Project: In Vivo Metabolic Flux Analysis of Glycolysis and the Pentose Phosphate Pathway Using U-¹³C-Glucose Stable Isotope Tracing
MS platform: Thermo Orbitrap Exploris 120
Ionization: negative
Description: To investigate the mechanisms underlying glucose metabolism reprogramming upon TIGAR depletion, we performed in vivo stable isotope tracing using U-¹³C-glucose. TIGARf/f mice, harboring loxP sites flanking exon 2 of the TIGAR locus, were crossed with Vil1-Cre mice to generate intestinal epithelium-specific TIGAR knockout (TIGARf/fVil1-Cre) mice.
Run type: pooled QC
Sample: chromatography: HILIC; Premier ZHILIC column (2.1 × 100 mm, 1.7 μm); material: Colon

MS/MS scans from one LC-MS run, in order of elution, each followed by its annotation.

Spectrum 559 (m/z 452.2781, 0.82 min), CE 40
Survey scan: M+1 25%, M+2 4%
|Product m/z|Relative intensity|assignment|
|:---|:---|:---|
|78.959|13|O3P-|
|196.038|9|C5H11NO5P-|
|201.072|5||
|202.079|14||
|203.087|13||
|255.233|100|C16H31O2-|
|452.277|24|C21H43NO7P- (precursor)|
Level 3: LPE 16:0 | C21H44NO7P | [M-H]-. Branching and the place of the chain on the backbone are not determined.

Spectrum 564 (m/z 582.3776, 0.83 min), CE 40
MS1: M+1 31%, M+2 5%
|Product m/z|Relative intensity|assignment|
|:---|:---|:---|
|59.014|22||
|78.959|13|O3P-|
|152.996|5|C3H6O5P-|
|201.072|7||
|202.079|21||
|203.087|22||
|224.070|9|C7H15NO5P-|
|283.264|100|C18H35O2-|
|508.340|70|C25H51NO7P-|
Tentative: LPC 18:0 (C26H54NO7P, [M+CH3COO]-). Compound class: lysophosphatidylcholine.

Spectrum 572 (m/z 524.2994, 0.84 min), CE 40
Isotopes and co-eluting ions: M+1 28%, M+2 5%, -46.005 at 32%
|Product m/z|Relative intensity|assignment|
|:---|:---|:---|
|78.959|52|O3P-|
|152.996|100|C3H6O5P-|
|202.079|7||
|203.087|7||
|437.268|49|C21H42O7P-|
|524.299|6|C24H47NO9P- (precursor)|
[M-H]- of LPS 18:0, C24H48NO9P; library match, given at the level the spectrum supports. (lysophosphatidylserine)

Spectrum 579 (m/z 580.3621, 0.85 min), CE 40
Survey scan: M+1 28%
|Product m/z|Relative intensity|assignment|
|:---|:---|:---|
|59.014|20|C2H3O2-|
|78.959|24|O3P-|
|152.996|12|C3H6O5P-|
|201.071|16||
|202.079|46||
|203.087|43||
|224.069|6|C7H15NO5P-|
|281.249|100|C18H33O2-|
|493.330|5|C25H50O7P-|
|506.325|72|C25H49NO7P-|
Ion formula C28H55NO9P-; adduct and structure open. Likely class: Glycerophospholipids.

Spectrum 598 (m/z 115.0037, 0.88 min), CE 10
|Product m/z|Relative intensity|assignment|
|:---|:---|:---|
|59.014|100|C2H3O2-|
|63.029|29||
|87.010|30|C3H3O3-|
|115.005|33|C4H3O4- (precursor)|
Likely formula C4H4O4 ([M-H]-, ion C4H3O4-).
Candidates for C4H4O4 [M-H]-, with the chance of each: Glycolide, O=C1COC(=O)CO1 0.33; 2-formyloxyprop-2-enoic acid, C=C(OC=O)C(=O)O 0.03; none of these 0.64
